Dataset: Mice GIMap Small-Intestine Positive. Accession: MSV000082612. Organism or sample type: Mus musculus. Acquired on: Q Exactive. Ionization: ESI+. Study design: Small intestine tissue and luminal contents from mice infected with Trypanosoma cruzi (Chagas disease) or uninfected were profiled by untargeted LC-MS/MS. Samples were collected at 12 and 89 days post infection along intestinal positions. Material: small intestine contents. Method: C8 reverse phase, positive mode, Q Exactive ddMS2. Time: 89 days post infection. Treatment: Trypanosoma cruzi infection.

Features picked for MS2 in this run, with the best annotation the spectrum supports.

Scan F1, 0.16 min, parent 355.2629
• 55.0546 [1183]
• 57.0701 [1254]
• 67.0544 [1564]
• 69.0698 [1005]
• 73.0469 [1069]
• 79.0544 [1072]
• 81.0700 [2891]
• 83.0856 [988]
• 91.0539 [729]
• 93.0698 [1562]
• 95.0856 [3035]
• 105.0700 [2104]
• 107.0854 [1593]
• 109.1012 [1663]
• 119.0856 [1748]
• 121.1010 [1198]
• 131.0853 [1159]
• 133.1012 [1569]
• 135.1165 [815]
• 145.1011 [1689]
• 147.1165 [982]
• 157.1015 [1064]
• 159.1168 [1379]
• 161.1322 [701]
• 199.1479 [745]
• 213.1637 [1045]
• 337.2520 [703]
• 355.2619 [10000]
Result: Level 3: related to the [M+H-2H2O]+ ion of cholic acid, CC(CCC(=O)O)C1CCC2C3C(O)CC4CC(O)CCC4(C)C3CC(O)C12C, with -H2O (-18.0106 Da). Ion formula C24H35O2+. Treat the relationship as a lead only.
Peaks: 55.0546: C4H7+; 67.0544: C5H7+; 69.0698: C5H9+; 79.0544: C6H7+; 81.0700: C6H9+; 83.0856: C6H11+; 91.0539: C7H7+; 93.0698: C7H9+; 95.0856: C7H11+; 105.0700: C8H9+; 107.0854: C8H11+; 109.1012: C8H13+; 119.0856: C9H11+; 121.1010: C9H13+; 131.0853: C10H11+; 133.1012: C10H13+; 135.1165: C10H15+; 145.1011: C11H13+; 147.1165: C11H15+; 157.1015: C12H13+; 159.1168: C12H15+; 161.1322: C12H17+; 199.1479: C15H19+; 213.1637: C16H21+; 355.2619: precursor

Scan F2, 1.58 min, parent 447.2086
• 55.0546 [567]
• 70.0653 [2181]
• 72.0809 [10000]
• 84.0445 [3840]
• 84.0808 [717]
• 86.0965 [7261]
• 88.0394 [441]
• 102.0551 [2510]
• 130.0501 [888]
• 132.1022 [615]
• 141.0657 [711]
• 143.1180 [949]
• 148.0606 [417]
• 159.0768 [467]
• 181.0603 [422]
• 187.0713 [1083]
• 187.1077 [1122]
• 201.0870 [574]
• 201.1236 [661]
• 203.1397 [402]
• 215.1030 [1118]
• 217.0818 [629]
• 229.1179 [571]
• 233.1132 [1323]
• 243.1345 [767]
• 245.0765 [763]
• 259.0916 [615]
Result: Likely formula C18H30N4O9 ([M+H]+, ion C18H31N4O9+). Class: Polypeptides. Confidence 0.92.
Peaks: 55.0546: C4H7+; 70.0653: C4H8N+; 72.0809: C4H10N+; 84.0445: C4H6NO+; 84.0808: C5H10N+; 86.0965: C5H12N+; 88.0394: C3H6NO2+; 102.0551: C4H8NO2+; 130.0501: C5H8NO3+; 132.1022: C6H14NO2+; 141.0657: C6H9N2O2+; 143.1180: C7H15N2O+; 148.0606: C5H10NO4+; 159.0768: C6H11N2O3+; 181.0603: C8H9N2O3+; 187.0713: C7H11N2O4+; 187.1077: C8H15N2O3+; 201.0870: C8H13N2O4+; 201.1236: C9H17N2O3+; 203.1397: C9H19N2O3+; 215.1030: C9H15N2O4+; 217.0818: C8H13N2O5+; 229.1179: C10H17N2O4+; 233.1132: C9H17N2O5+; 243.1345: C11H19N2O4+; 245.0765: C9H13N2O6+

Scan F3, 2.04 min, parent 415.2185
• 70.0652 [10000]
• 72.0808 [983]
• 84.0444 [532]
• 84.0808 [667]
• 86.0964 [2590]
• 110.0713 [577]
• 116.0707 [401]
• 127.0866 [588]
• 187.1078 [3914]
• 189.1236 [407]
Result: Likely formula C18H30N4O7 ([M+H]+, ion C18H31N4O7+). Class: Polypeptides. Confidence 0.98.
Peaks: 70.0652: C4H8N+; 72.0808: C4H10N+; 84.0444: C4H6NO+; 84.0808: C5H10N+; 86.0964: C5H12N+; 110.0713: C5H8N3+; 116.0707: C5H10NO2+; 127.0866: C6H11N2O+; 187.1078: C8H15N2O3+; 189.1236: C8H17N2O3+

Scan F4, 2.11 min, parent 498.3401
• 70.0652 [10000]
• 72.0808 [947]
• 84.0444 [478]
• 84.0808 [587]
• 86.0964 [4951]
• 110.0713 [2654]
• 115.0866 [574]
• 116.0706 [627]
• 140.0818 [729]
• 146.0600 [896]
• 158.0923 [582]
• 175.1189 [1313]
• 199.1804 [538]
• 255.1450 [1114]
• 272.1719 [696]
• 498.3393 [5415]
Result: Ion formula C23H44N7O5+; adduct and structure open. Class: Polypeptides. Confidence 0.96.
Peaks: 70.0652: C4H8N+; 72.0808: C4H10N+; 84.0444: C4H6NO+; 84.0808: C5H10N+; 86.0964: C5H12N+; 110.0713: C5H8N3+; 115.0866: C5H11N2O+; 116.0706: C5H10NO2+; 140.0818: C6H10N3O+; 146.0600: C9H8NO+; 158.0923: C6H12N3O2+; 175.1189: C6H15N4O2+; 199.1804: C11H23N2O+; 255.1450: C11H19N4O3+; 272.1719: C11H22N5O3+; 498.3393: precursor

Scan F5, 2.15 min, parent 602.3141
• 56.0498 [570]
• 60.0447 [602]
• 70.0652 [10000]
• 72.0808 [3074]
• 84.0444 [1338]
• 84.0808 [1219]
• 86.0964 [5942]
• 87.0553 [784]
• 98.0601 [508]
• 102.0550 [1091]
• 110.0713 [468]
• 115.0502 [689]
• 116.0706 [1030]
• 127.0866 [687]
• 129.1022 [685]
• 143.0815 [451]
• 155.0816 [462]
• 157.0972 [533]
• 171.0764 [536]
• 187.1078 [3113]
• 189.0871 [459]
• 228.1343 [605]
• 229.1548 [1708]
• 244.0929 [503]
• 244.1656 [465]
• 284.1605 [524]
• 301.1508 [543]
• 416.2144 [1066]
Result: Likely formula C25H43N7O10 ([M+H]+, ion C25H44N7O10+). Class: Polypeptides. Confidence 0.92.
Peaks: 56.0498: C3H6N+; 60.0447: C2H6NO+; 70.0652: C4H8N+; 72.0808: C4H10N+; 84.0444: C4H6NO+; 84.0808: C5H10N+; 86.0964: C5H12N+; 87.0553: C3H7N2O+; 98.0601: C5H8NO+; 102.0550: C4H8NO2+; 110.0713: C5H8N3+; 115.0502: C4H7N2O2+; 116.0706: C5H10NO2+; 127.0866: C6H11N2O+; 129.1022: C6H13N2O+; 143.0815: C6H11N2O2+; 155.0816: C7H11N2O2+; 157.0972: C7H13N2O2+; 171.0764: C7H11N2O3+; 187.1078: C8H15N2O3+; 189.0871: C7H13N2O4+; 228.1343: C10H18N3O3+; 229.1548: C11H21N2O3+; 244.0929: C9H14N3O5+; 244.1656: C11H22N3O3+; 284.1605: C13H22N3O4+; 301.1508: C12H21N4O5+; 416.2144: C17H30N5O7+

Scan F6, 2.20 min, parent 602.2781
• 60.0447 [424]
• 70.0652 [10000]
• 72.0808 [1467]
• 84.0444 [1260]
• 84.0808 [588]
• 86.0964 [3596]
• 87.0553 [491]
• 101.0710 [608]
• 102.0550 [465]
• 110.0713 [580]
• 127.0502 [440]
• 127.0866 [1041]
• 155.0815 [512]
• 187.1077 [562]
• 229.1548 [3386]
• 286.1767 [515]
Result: Ion formula C24H40N7O11+; adduct and structure open. Class: Polypeptides. Confidence 0.98.
Peaks: 60.0447: C2H6NO+; 70.0652: C4H8N+; 72.0808: C4H10N+; 84.0444: C4H6NO+; 84.0808: C5H10N+; 86.0964: C5H12N+; 87.0553: C3H7N2O+; 101.0710: C4H9N2O+; 102.0550: C4H8NO2+; 110.0713: C5H8N3+; 127.0502: C5H7N2O2+; 127.0866: C6H11N2O+; 155.0815: C7H11N2O2+; 187.1077: C8H15N2O3+; 229.1548: C11H21N2O3+

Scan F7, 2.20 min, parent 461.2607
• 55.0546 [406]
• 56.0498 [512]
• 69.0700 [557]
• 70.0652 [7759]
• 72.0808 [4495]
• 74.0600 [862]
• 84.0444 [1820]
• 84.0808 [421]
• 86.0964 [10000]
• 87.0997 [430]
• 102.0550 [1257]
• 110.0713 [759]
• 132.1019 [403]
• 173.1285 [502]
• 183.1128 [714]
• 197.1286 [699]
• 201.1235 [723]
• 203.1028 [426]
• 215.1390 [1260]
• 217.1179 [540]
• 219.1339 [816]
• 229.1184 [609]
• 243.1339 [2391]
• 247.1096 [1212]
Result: Likely formula C20H36N4O8 ([M+H]+, ion C20H37N4O8+). Confidence 0.94.
Peaks: 55.0546: C4H7+; 56.0498: C3H6N+; 69.0700: C5H9+; 70.0652: C4H8N+; 72.0808: C4H10N+; 74.0600: C3H8NO+; 84.0444: C4H6NO+; 84.0808: C5H10N+; 86.0964: C5H12N+; 102.0550: C4H8NO2+; 110.0713: C5H8N3+; 132.1019: C6H14NO2+; 173.1285: C8H17N2O2+; 183.1128: C9H15N2O2+; 197.1286: C10H17N2O2+; 201.1235: C9H17N2O3+; 203.1028: C8H15N2O4+; 215.1390: C10H19N2O3+; 217.1179: C9H17N2O4+; 219.1339: C9H19N2O4+; 229.1184: C10H17N2O4+; 243.1339: C11H19N2O4+; 247.1096: C16H13N3+•

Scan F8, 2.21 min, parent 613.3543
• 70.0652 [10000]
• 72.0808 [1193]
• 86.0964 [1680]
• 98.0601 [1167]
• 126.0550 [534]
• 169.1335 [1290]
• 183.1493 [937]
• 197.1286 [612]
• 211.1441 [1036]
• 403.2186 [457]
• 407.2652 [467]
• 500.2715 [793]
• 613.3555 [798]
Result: Likely formula C28H48N6O9 ([M+H]+, ion C28H49N6O9+). Class: Polypeptides. Confidence 0.91.
Ranked candidates for C28H48N6O9 [M+H]+: CC(C)CC(N)C(=O)N1CCCC1C(=O)N1CCCC1C(=O)NC(C(=O)NC(C(=O)NC(CO)C(=O)O)C(C)O)C(C)C (in silico), p=0.11; not listed, p=0.89
Peaks: 70.0652: C4H8N+; 72.0808: C4H10N+; 86.0964: C5H12N+; 98.0601: C5H8NO+; 126.0550: C6H8NO2+; 169.1335: C9H17N2O+; 183.1493: C10H19N2O+; 197.1286: C10H17N2O2+; 211.1441: C11H19N2O2+; 403.2186: C17H31N4O7+; 500.2715: C22H38N5O8+; 613.3555: precursor

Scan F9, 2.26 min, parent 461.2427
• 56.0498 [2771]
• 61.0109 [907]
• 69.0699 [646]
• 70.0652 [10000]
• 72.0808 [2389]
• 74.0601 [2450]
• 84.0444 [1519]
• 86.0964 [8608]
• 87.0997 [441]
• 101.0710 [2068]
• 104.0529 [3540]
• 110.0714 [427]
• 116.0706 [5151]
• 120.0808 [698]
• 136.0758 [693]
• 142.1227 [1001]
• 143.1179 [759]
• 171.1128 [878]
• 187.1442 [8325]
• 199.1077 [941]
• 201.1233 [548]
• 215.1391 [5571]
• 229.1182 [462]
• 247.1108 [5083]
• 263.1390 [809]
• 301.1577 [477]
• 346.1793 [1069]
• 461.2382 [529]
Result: Likely formula C20H36N4O6S ([M+H]+, ion C20H37N4O6S+). Confidence 0.97.
Peaks: 56.0498: C3H6N+; 61.0109: C2H5S+; 69.0699: C5H9+; 70.0652: C4H8N+; 72.0808: C4H10N+; 74.0601: C3H8NO+; 84.0444: C4H6NO+; 86.0964: C5H12N+; 101.0710: C4H9N2O+; 104.0529: C4H10NS+; 110.0714: C5H8N3+; 116.0706: C5H10NO2+; 120.0808: C8H10N+; 136.0758: C8H10NO+; 142.1227: C8H16NO+; 143.1179: C7H15N2O+; 171.1128: C8H15N2O2+; 187.1442: C9H19N2O2+; 199.1077: C9H15N2O3+; 201.1233: C9H17N2O3+; 215.1391: C10H19N2O3+; 229.1182: C10H17N2O4+; 247.1108: C10H19N2O3S+; 263.1390: C14H19N2O3+; 301.1577: C14H25N2O3S+; 346.1793: C15H28N3O4S+; 461.2382: precursor

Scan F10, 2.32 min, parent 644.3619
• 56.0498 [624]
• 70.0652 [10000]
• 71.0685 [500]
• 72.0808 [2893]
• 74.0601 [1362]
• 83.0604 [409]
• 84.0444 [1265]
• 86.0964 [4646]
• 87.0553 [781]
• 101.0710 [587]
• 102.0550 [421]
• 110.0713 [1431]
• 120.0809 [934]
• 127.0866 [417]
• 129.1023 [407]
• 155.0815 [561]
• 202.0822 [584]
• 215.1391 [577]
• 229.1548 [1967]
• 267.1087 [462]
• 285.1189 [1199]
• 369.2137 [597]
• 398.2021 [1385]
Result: Likely formula C28H49N7O10 ([M+H]+, ion C28H50N7O10+). Confidence 0.95.
Peaks: 56.0498: C3H6N+; 70.0652: C4H8N+; 72.0808: C4H10N+; 74.0601: C3H8NO+; 83.0604: C4H7N2+; 84.0444: C4H6NO+; 86.0964: C5H12N+; 87.0553: C3H7N2O+; 101.0710: C4H9N2O+; 102.0550: C4H8NO2+; 110.0713: C5H8N3+; 120.0809: C8H10N+; 127.0866: C6H11N2O+; 129.1023: C6H13N2O+; 155.0815: C7H11N2O2+; 202.0822: C7H12N3O4+; 215.1391: C10H19N2O3+; 229.1548: C11H21N2O3+; 267.1087: C11H15N4O4+; 369.2137: C17H29N4O5+; 398.2021: C16H32NO10+

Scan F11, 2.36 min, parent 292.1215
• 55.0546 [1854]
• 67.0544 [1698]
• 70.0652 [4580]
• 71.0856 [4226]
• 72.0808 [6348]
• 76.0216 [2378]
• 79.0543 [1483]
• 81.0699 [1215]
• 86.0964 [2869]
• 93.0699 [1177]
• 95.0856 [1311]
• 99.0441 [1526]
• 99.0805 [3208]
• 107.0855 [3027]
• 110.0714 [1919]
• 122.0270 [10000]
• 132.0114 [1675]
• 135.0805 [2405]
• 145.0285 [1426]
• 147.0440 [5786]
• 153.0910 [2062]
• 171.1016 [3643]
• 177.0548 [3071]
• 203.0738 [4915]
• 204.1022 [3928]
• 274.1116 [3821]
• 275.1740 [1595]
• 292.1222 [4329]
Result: Likely formula C12H21NO5S ([M+H]+, ion C12H22NO5S+). Class: Carboxylic acids and derivatives. Confidence 0.89.
Peaks: 55.0546: C4H7+; 67.0544: C5H7+; 70.0652: C4H8N+; 71.0856: C5H11+; 72.0808: C4H10N+; 76.0216: C2H6NS+; 79.0543: C6H7+; 81.0699: C6H9+; 86.0964: C5H12N+; 93.0699: C7H9+; 95.0856: C7H11+; 99.0441: C5H7O2+; 99.0805: C6H11O+; 107.0855: C8H11+; 122.0270: C3H8NO2S+; 132.0114: C4H6NO2S+; 135.0805: C9H11O+; 145.0285: C9H5O2+; 147.0440: C9H7O2+; 153.0910: C9H13O2+; 171.1016: C9H15O3+; 177.0548: C10H9O3+; 203.0738: C9H15O3S+; 204.1022: C12H14NO2+; 274.1116: C12H20NO4S+; 292.1222: precursor

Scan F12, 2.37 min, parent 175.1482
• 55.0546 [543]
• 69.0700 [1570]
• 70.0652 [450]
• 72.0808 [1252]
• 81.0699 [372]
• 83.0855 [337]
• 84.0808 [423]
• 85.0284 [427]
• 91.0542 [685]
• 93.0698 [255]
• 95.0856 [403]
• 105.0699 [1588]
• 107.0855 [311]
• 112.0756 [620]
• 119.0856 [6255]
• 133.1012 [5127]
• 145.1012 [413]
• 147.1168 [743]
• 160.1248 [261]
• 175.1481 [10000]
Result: Ion formula C13H19+; adduct and structure open. Confidence 1.00.
Ranked candidates for C13H20O [M+H-H2O]+: 2,5,5-trimethyl-1,3,6,7-tetrahydronaphthalen-2-ol, CC1(O)CC=C2C(=CCCC2(C)C)C1, p=0.12; CC1=CC2=CC(O)CC(C)(C)C2CC1 (in silico), p=0.03; not listed, p=0.85
Peaks: 55.0546: C4H7+; 69.0700: C5H9+; 81.0699: C6H9+; 83.0855: C6H11+; 91.0542: C7H7+; 93.0698: C7H9+; 95.0856: C7H11+; 105.0699: C8H9+; 107.0855: C8H11+; 119.0856: C9H11+; 133.1012: C10H13+; 145.1012: C11H13+; 147.1168: C11H15+; 175.1481: precursor

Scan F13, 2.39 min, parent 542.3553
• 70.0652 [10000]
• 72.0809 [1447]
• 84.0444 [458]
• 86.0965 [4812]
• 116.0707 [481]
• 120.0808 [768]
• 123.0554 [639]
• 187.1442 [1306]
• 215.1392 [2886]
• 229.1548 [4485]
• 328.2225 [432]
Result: Likely formula C26H47N5O7 ([M+H]+, ion C26H48N5O7+). Class: Polypeptides. Confidence 0.95.
Peaks: 70.0652: C4H8N+; 72.0809: C4H10N+; 84.0444: C4H6NO+; 86.0965: C5H12N+; 116.0707: C5H10NO2+; 120.0808: C8H10N+; 123.0554: C6H7N2O+; 187.1442: C9H19N2O2+; 215.1392: C10H19N2O3+; 229.1548: C11H21N2O3+; 328.2225: C16H30N3O4+

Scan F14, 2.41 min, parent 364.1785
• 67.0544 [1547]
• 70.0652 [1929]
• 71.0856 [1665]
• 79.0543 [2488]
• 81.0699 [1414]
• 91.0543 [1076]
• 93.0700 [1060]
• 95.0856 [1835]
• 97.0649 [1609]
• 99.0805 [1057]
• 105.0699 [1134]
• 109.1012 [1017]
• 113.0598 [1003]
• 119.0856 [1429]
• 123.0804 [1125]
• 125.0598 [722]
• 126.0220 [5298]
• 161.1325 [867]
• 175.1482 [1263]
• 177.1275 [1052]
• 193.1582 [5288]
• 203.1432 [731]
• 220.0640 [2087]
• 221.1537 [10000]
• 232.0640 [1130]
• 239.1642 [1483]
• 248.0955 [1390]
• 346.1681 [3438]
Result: Likely formula C16H29NO6S ([M+H]+, ion C16H30NO6S+). Class: Fatty Acyls. Confidence 0.91.
Ranked candidates for C16H29NO6S [M+H]+: CCCCCC(=O)CCC(=O)CCCCC(=O)NCCS(=O)(=O)O (in silico), p=0.15; CCCCCC(=O)CCCC(=O)CCCC(=O)NCCS(=O)(=O)O (in silico), p=0.03; not listed, p=0.82
Peaks: 67.0544: C5H7+; 70.0652: C4H8N+; 71.0856: C5H11+; 79.0543: C6H7+; 81.0699: C6H9+; 91.0543: C7H7+; 93.0700: C7H9+; 95.0856: C7H11+; 97.0649: C6H9O+; 99.0805: C6H11O+; 105.0699: C8H9+; 109.1012: C8H13+; 113.0598: C6H9O2+; 119.0856: C9H11+; 123.0804: C8H11O+; 125.0598: C7H9O2+; 126.0220: C2H8NO3S+; 161.1325: C12H17+; 175.1482: C13H19+; 177.1275: C12H17O+; 193.1582: C13H21O+; 203.1432: C14H19O+; 220.0640: C8H14NO4S+; 221.1537: C14H21O2+; 232.0640: C9H14NO4S+; 239.1642: C14H23O3+; 248.0955: C10H18NO4S+; 346.1681: C16H28NO5S+

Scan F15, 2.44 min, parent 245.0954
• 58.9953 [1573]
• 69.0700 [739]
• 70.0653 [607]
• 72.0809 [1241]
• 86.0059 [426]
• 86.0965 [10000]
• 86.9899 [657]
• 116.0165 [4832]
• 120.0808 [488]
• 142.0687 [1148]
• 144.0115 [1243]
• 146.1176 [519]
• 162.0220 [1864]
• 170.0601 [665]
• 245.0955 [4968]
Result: Ion formula probably C10H17N2O3S+. Class: Carboxylic acids and derivatives. Confidence 0.65.
Ranked candidates for C10H18N2O4S [M+H-H2O]+: CCCCC(=O)NC(CS)C(=O)NCC(=O)O (in silico), p=0.12; not listed, p=0.88
Peaks: 58.9953: C2H3S+; 69.0700: C5H9+; 70.0653: C4H8N+; 72.0809: C4H10N+; 86.0059: C3H4NS+; 86.0965: C5H12N+; 86.9899: C3H3OS+; 116.0165: C4H6NOS+; 120.0808: C8H10N+; 142.0687: C7H12NS+; 144.0115: C5H6NO2S+; 146.1176: C7H16NO2+; 162.0220: C5H8NO3S+; 245.0955: precursor

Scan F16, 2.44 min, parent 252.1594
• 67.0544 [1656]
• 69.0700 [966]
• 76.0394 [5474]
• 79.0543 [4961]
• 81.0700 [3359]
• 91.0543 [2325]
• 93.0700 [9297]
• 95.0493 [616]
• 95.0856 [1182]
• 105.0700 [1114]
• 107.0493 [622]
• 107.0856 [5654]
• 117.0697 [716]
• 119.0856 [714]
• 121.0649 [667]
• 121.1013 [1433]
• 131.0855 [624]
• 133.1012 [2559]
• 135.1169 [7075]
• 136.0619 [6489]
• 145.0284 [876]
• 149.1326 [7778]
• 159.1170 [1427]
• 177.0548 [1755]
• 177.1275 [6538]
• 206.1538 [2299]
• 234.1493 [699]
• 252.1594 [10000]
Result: Ion formula C14H22NO3+; adduct and structure open. Confidence 0.99.
Peaks: 67.0544: C5H7+; 69.0700: C5H9+; 76.0394: C2H6NO2+; 79.0543: C6H7+; 81.0700: C6H9+; 91.0543: C7H7+; 93.0700: C7H9+; 95.0493: C6H7O+; 95.0856: C7H11+; 105.0700: C8H9+; 107.0493: C7H7O+; 107.0856: C8H11+; 117.0697: C9H9+; 119.0856: C9H11+; 121.0649: C8H9O+; 121.1013: C9H13+; 131.0855: C10H11+; 133.1012: C10H13+; 135.1169: C10H15+; 149.1326: C11H17+; 159.1170: C12H15+; 177.1275: C12H17O+; 206.1538: C13H20NO+; 234.1493: C14H20NO2+; 252.1594: precursor

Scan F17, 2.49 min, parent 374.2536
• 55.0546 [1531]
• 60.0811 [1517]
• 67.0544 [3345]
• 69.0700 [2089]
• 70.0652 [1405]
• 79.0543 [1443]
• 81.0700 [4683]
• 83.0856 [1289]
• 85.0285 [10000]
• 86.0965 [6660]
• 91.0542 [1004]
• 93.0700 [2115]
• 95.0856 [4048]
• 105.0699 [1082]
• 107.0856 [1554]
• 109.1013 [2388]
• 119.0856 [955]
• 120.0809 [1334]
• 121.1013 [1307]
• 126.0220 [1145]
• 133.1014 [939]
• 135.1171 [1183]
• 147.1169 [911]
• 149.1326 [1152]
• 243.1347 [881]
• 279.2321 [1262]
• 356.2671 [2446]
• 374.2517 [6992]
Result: Fragments are those of a acylcarnitine. Mass fits CAR 12:1;O2, C19H35NO6, as [M+H]+.
Peaks: 55.0546: C4H7+; 60.0811: C3H10N+; 67.0544: C5H7+; 69.0700: C5H9+; 70.0652: C4H8N+; 79.0543: C6H7+; 81.0700: C6H9+; 83.0856: C6H11+; 85.0285: C4H5O2+; 86.0965: C5H12N+; 91.0542: C7H7+; 93.0700: C7H9+; 95.0856: C7H11+; 105.0699: C8H9+; 107.0856: C8H11+; 109.1013: C8H13+; 119.0856: C9H11+; 120.0809: C8H10N+; 121.1013: C9H13+; 133.1014: C10H13+; 135.1171: C10H15+; 147.1169: C11H15+; 149.1326: C11H17+; 279.2321: C18H31O2+; 374.2517: precursor

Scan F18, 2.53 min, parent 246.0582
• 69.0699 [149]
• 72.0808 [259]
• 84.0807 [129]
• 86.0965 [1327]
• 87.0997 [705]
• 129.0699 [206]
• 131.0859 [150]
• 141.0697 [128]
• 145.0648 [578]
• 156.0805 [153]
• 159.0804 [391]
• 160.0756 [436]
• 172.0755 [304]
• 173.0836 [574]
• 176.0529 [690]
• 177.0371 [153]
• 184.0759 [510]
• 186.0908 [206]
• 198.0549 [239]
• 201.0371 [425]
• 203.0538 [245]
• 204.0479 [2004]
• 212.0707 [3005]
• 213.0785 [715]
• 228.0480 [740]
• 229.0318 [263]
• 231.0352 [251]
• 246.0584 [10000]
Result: Ion formula C13H12NO2S+; adduct and structure open. Confidence 1.00.
Peaks: 129.0699: C10H9+; 131.0859: C10H11+; 141.0697: C11H9+; 145.0648: C10H9O+; 156.0805: C11H10N+; 159.0804: C11H11O+; 160.0756: C10H10NO+; 172.0755: C11H10NO+; 173.0836: C11H11NO+•; 176.0529: C10H10NS+; 177.0371: C10H9OS+; 184.0759: C12H10NO+; 186.0908: C12H12NO+; 198.0549: C12H8NO2+; 201.0371: C12H9OS+; 204.0479: C11H10NOS+; 212.0707: C13H10NO2+; 213.0785: C13H11NO2+•; 228.0480: C13H10NOS+; 229.0318: C13H9O2S+; 246.0584: precursor

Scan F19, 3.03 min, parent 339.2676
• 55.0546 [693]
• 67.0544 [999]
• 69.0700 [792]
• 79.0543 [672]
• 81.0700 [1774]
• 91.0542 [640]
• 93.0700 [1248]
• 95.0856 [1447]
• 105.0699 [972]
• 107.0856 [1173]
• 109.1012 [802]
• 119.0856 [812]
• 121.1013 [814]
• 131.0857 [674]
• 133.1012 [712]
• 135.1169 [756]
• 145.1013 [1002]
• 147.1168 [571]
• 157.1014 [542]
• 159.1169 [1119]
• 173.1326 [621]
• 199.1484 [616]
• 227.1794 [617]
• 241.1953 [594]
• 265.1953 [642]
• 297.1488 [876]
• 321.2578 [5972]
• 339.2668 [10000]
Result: Ion formula probably C24H35O+. Confidence 0.56.
Peaks: 55.0546: C4H7+; 67.0544: C5H7+; 69.0700: C5H9+; 79.0543: C6H7+; 81.0700: C6H9+; 91.0542: C7H7+; 93.0700: C7H9+; 95.0856: C7H11+; 105.0699: C8H9+; 107.0856: C8H11+; 109.1012: C8H13+; 119.0856: C9H11+; 121.1013: C9H13+; 131.0857: C10H11+; 133.1012: C10H13+; 135.1169: C10H15+; 145.1013: C11H13+; 147.1168: C11H15+; 157.1014: C12H13+; 159.1169: C12H15+; 173.1326: C13H17+; 199.1484: C15H19+; 227.1794: C17H23+; 241.1953: C18H25+; 265.1953: C20H25+; 321.2578: C24H33+; 339.2668: precursor

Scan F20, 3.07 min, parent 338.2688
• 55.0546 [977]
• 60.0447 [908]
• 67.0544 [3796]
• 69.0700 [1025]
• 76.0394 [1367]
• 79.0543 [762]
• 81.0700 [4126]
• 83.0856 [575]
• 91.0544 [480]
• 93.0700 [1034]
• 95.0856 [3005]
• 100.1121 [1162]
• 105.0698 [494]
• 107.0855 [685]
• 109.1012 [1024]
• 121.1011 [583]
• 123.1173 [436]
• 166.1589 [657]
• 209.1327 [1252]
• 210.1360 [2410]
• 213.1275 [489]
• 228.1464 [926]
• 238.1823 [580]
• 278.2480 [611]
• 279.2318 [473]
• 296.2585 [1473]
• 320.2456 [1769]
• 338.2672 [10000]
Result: Ion formula C20H36NO3+; adduct and structure open. Confidence 0.94.
Peaks: 55.0546: C4H7+; 60.0447: C2H6NO+; 67.0544: C5H7+; 69.0700: C5H9+; 76.0394: C2H6NO2+; 79.0543: C6H7+; 81.0700: C6H9+; 83.0856: C6H11+; 91.0544: C7H7+; 93.0700: C7H9+; 95.0856: C7H11+; 100.1121: C6H14N+; 105.0698: C8H9+; 107.0855: C8H11+; 109.1012: C8H13+; 121.1011: C9H13+; 123.1173: C9H15+; 166.1589: C11H20N+; 278.2480: C18H32NO+; 279.2318: C18H31O2+; 296.2585: C18H34NO2+; 338.2672: precursor

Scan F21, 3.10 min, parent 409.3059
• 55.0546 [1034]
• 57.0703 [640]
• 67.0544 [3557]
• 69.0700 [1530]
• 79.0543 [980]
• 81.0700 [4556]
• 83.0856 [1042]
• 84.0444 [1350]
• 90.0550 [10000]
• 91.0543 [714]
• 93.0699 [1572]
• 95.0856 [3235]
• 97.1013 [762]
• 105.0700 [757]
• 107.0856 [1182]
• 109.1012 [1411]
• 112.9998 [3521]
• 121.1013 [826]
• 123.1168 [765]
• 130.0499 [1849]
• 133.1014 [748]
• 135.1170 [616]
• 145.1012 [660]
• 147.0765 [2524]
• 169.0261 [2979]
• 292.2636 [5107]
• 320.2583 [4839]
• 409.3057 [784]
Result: Level 3: related to FA 17:2 amide of alanine, with +C3H5NO (+71.0371 Da). Ion C23H41N2O4+, neutral C23H40N2O4. The link is tentative.
Peaks: 55.0546: C4H7+; 57.0703: C4H9+; 67.0544: C5H7+; 69.0700: C5H9+; 79.0543: C6H7+; 81.0700: C6H9+; 83.0856: C6H11+; 90.0550: C3H8NO2+; 91.0543: C7H7+; 93.0699: C7H9+; 95.0856: C7H11+; 97.1013: C7H13+; 105.0700: C8H9+; 107.0856: C8H11+; 109.1012: C8H13+; 121.1013: C9H13+; 123.1168: C9H15+; 133.1014: C10H13+; 135.1170: C10H15+; 292.2636: C19H34NO+; 320.2583: C20H34NO2+; 409.3057: precursor

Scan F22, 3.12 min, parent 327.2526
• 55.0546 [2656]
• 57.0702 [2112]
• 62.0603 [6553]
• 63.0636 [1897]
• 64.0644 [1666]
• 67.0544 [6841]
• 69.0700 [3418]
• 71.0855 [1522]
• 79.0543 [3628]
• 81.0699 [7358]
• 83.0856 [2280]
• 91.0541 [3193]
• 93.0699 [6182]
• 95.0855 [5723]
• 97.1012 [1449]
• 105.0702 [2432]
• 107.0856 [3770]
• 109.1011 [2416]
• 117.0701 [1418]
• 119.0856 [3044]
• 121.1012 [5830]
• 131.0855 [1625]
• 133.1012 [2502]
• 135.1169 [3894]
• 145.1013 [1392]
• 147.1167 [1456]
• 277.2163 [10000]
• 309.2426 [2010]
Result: Likely formula C19H34O4 ([M+H]+, ion C19H35O4+). Class: Fatty Acyls. Confidence 0.91.
Ranked candidates for C19H34O4 [M+H]+: CCCCCC(=O)CCCC(=O)CCCCCCCC(=O)OC (in silico), p=0.12; not listed, p=0.88
Peaks: 55.0546: C4H7+; 57.0702: C4H9+; 67.0544: C5H7+; 69.0700: C5H9+; 71.0855: C5H11+; 79.0543: C6H7+; 81.0699: C6H9+; 83.0856: C6H11+; 91.0541: C7H7+; 93.0699: C7H9+; 95.0855: C7H11+; 97.1012: C7H13+; 105.0702: C8H9+; 107.0856: C8H11+; 109.1011: C8H13+; 117.0701: C9H9+; 119.0856: C9H11+; 121.1012: C9H13+; 131.0855: C10H11+; 133.1012: C10H13+; 135.1169: C10H15+; 145.1013: C11H13+; 147.1167: C11H15+; 277.2163: C18H29O2+; 309.2426: C19H33O3+

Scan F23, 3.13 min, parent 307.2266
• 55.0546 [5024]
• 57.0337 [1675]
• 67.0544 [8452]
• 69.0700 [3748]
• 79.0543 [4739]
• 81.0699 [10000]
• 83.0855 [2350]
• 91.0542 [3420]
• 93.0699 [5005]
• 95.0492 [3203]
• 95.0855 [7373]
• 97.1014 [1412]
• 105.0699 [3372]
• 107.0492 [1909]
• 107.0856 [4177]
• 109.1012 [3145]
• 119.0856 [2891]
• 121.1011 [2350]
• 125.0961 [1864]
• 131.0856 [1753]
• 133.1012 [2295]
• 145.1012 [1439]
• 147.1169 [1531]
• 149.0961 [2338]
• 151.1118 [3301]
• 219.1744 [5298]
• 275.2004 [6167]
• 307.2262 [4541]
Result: Ion formula C19H31O3+; adduct and structure open. Confidence 1.00.
Peaks: 55.0546: C4H7+; 57.0337: C3H5O+; 67.0544: C5H7+; 69.0700: C5H9+; 79.0543: C6H7+; 81.0699: C6H9+; 83.0855: C6H11+; 91.0542: C7H7+; 93.0699: C7H9+; 95.0492: C6H7O+; 95.0855: C7H11+; 97.1014: C7H13+; 105.0699: C8H9+; 107.0492: C7H7O+; 107.0856: C8H11+; 109.1012: C8H13+; 119.0856: C9H11+; 121.1011: C9H13+; 125.0961: C8H13O+; 131.0856: C10H11+; 133.1012: C10H13+; 145.1012: C11H13+; 147.1169: C11H15+; 149.0961: C10H13O+; 151.1118: C10H15O+; 219.1744: C15H23O+; 275.2004: C18H27O2+; 307.2262: precursor

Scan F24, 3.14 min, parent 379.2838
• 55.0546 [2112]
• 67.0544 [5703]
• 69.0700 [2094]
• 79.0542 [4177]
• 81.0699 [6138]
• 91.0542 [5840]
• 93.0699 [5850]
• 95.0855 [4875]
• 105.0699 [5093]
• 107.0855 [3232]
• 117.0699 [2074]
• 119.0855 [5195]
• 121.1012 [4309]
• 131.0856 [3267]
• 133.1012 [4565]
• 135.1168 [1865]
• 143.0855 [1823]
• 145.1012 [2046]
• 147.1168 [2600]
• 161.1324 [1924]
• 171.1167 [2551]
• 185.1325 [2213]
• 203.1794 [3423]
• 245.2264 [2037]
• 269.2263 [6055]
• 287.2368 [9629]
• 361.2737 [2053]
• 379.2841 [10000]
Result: Ion formula C23H39O4+; adduct and structure open. Class: Glycerolipids. Confidence 1.00.
Peaks: 55.0546: C4H7+; 67.0544: C5H7+; 69.0700: C5H9+; 79.0542: C6H7+; 81.0699: C6H9+; 91.0542: C7H7+; 93.0699: C7H9+; 95.0855: C7H11+; 105.0699: C8H9+; 107.0855: C8H11+; 117.0699: C9H9+; 119.0855: C9H11+; 121.1012: C9H13+; 131.0856: C10H11+; 133.1012: C10H13+; 135.1168: C10H15+; 143.0855: C11H11+; 145.1012: C11H13+; 147.1168: C11H15+; 161.1324: C12H17+; 171.1167: C13H15+; 185.1325: C14H17+; 203.1794: C15H23+; 245.2264: C18H29+; 269.2263: C20H29+; 287.2368: C20H31O+; 361.2737: C23H37O3+; 379.2841: precursor

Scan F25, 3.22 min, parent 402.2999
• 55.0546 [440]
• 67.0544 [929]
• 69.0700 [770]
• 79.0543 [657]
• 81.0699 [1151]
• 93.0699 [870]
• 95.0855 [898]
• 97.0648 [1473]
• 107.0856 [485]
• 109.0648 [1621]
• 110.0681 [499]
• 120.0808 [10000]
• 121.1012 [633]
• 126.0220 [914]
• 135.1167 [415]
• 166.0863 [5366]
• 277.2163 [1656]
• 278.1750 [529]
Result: Ion formula C25H40NO3+; adduct and structure open. Class: Carboxylic acids and derivatives. Confidence 0.99.
Peaks: 55.0546: C4H7+; 67.0544: C5H7+; 69.0700: C5H9+; 79.0543: C6H7+; 81.0699: C6H9+; 93.0699: C7H9+; 95.0855: C7H11+; 97.0648: C6H9O+; 107.0856: C8H11+; 109.0648: C7H9O+; 120.0808: C8H10N+; 121.1012: C9H13+; 135.1167: C10H15+; 166.0863: C9H12NO2+; 277.2163: C18H29O2+; 278.1750: C16H24NO3+
